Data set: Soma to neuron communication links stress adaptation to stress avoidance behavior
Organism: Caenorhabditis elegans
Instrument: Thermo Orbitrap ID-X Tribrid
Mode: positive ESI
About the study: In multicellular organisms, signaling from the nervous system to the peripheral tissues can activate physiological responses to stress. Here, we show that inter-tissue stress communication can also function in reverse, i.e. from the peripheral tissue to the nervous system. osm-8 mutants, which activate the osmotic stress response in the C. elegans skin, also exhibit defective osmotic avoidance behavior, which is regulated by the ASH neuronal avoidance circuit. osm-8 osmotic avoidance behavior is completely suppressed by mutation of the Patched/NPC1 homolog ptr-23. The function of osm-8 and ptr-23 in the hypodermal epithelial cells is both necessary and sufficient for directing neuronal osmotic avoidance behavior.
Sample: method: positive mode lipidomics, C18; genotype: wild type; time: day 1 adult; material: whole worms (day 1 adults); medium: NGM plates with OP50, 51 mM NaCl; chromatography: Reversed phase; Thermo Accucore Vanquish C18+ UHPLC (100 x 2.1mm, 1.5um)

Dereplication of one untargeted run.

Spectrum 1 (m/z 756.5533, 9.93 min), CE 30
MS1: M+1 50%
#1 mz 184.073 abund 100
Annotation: Ion C42H79NO8P+, likely [M+H]+ of C42H78NO8P; structure open. Likely class: Glycerophospholipids. (p = 0.98).
Fragment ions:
- 184.073 C5H15NO4P+

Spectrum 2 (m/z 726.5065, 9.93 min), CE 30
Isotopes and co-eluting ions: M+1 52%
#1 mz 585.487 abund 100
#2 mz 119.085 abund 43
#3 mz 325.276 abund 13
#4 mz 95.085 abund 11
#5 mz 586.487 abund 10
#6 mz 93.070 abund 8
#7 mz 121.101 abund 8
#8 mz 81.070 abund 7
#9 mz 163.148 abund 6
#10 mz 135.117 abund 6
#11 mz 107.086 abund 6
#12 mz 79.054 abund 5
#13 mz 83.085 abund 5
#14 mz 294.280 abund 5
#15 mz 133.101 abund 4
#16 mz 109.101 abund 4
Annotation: Lipid: PE 35:4 (C40H72NO8P, [M+H]+). Sum composition; the individual chains are not resolved.
Fragment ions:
- 585.487 C38H65O4+ (loss of C2H8NO4P)
- 325.276 C23H35N+•
- 163.148 C12H19+
- 135.117 C10H15+
- 133.101 C10H13+
- 121.101 C9H13+
- 119.085 C9H11+
- 109.101 C8H13+
- 107.086 C8H11+
- 95.085 C7H11+
- 93.070 C7H9+
- 83.085 C6H11+
- 81.070 C6H9+
- 79.054 C6H7+

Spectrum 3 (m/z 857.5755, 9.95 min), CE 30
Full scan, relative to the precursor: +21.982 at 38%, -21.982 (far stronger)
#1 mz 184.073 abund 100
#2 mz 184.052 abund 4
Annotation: Unknown.

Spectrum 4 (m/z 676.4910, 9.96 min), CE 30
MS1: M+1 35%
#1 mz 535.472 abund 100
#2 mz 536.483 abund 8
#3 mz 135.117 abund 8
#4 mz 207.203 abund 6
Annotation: Ion formula C36H71NO8P+; adduct and structure open. Likely class: Glycerophospholipids. (p = 0.99).
Fragment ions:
- 535.472 C34H63O4+ (loss of C2H8NO4P)
- 135.117 C10H15+

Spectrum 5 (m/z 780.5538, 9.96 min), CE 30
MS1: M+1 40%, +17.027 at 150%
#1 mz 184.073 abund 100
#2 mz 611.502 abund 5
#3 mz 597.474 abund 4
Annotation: Ion C44H79NO8P+, likely [M+H]+ of C44H78NO8P; structure open. Likely class: Glycerophospholipids. (p = 0.98).
Fragment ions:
- 611.502 C40H67O4+ (loss of C4H12NO4P)
- 184.073 C5H15NO4P+

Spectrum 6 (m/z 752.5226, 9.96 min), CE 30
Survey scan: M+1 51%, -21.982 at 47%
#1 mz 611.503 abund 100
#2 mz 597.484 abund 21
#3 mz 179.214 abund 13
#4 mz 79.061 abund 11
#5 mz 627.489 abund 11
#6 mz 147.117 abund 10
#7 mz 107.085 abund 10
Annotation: PE 37:5, C42H74NO8P, [M+H]+; phosphatidylethanolamine by its class-specific fragments.
Fragment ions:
- 627.489 C40H68O3P+ (loss of C2H7NO5)
- 611.503 C40H67O4+ (loss of C2H8NO4P)
- 597.484 C32H70O7P+ (loss of C10H5NO)
- 147.117 C11H15+
- 107.085 C8H11+

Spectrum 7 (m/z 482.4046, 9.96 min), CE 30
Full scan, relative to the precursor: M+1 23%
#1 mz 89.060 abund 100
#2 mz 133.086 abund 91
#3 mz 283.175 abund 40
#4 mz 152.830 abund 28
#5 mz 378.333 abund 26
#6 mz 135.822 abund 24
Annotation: Ion C25H56NO7+, likely [M+NH4]+ of C25H52O7; structure open. Likely class: Organooxygen compounds. (p = 0.96).
Fragment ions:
- 283.175 C12H27O7+ (loss of C13H29N)
Possible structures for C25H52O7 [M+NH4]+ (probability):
- 0.30 CCCCCCCCCCCCCOCCOCCOCCOCCOCCOCCO
- 0.04 CCCCCCCCCCCC(C)OCCOCCOCCOCCOCCOCCO (in silico)
- 0.03 CC(C)CCCCCCCCCCOCCOCCOCCOCCOCCOCCO
- 0.63 something else

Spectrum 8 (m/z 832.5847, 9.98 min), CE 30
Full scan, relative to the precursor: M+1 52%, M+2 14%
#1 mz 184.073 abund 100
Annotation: Ion C48H83NO8P+, likely [M+H]+ of C48H82NO8P; structure open. Likely class: Glycerophospholipids. (p = 0.99).
Fragment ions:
- 184.073 C5H15NO4P+

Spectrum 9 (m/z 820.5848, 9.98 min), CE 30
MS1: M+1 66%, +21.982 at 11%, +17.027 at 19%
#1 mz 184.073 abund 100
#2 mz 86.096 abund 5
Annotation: Ion formula C47H83NO8P+; adduct and structure open. Likely class: Glycerophospholipids. (p = 0.99).
Fragment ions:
- 184.073 C5H15NO4P+
- 86.096 C5H12N+

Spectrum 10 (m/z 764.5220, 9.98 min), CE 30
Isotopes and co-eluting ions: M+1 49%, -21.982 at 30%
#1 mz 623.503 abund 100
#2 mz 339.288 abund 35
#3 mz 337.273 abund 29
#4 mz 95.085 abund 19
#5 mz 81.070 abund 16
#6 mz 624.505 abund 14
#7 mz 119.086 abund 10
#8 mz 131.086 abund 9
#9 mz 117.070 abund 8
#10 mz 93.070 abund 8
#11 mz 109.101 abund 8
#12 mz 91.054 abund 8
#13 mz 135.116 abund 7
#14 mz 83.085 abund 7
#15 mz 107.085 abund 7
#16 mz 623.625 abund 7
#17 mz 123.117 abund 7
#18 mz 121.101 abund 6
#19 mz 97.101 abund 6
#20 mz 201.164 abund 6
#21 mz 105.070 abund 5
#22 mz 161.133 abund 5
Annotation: phosphatidylethanolamine; PE 38:6; C43H74NO8P; [M+H]+. Only the total of carbons and double bonds is known.
Fragment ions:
- 623.503 C41H67O4+ (loss of C2H8NO4P)
- 339.288 C21H39O3+
- 337.273 C21H37O3+
- 201.164 C15H21+
- 161.133 C12H17+
- 135.116 C10H15+
- 131.086 C10H11+
- 123.117 C9H15+
- 121.101 C9H13+
- 119.086 C9H11+
- 117.070 C9H9+
- 109.101 C8H13+
- 107.085 C8H11+
- 105.070 C8H9+
- 97.101 C7H13+
- 95.085 C7H11+
- 93.070 C7H9+
- 91.054 C7H7+
- 83.085 C6H11+
- 81.070 C6H9+

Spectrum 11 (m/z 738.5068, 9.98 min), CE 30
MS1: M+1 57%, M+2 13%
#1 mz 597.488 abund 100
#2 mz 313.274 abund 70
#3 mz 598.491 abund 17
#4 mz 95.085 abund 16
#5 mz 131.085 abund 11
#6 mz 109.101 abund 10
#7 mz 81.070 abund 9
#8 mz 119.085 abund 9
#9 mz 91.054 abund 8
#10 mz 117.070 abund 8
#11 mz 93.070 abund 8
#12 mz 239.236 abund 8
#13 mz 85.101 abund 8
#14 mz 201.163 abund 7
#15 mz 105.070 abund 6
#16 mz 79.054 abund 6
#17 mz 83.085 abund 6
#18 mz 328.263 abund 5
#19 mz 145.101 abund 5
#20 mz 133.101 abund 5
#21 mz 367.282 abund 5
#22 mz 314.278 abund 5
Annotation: phosphatidylethanolamine; PE 36:5; C41H72NO8P; [M+H]+. Only the total of carbons and double bonds is known.
Fragment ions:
- 597.488 C39H65O4+ (loss of C2H8NO4P)
- 328.263 C22H34NO+
- 313.274 C19H37O3+
- 239.236 C16H31O+
- 201.163 C15H21+
- 145.101 C11H13+
- 133.101 C10H13+
- 131.085 C10H11+
- 119.085 C9H11+
- 117.070 C9H9+
- 109.101 C8H13+
- 105.070 C8H9+
- 95.085 C7H11+
- 93.070 C7H9+
- 91.054 C7H7+
- 85.101 C6H13+
- 83.085 C6H11+
- 81.070 C6H9+
- 79.054 C6H7+

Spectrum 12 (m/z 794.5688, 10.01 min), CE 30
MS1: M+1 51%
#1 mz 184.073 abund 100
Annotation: Ion C45H81NO8P+, likely [M+H]+ of C45H80NO8P; structure open. Likely class: Glycerophospholipids. (p = 1.00).
Fragment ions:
- 184.073 C5H15NO4P+
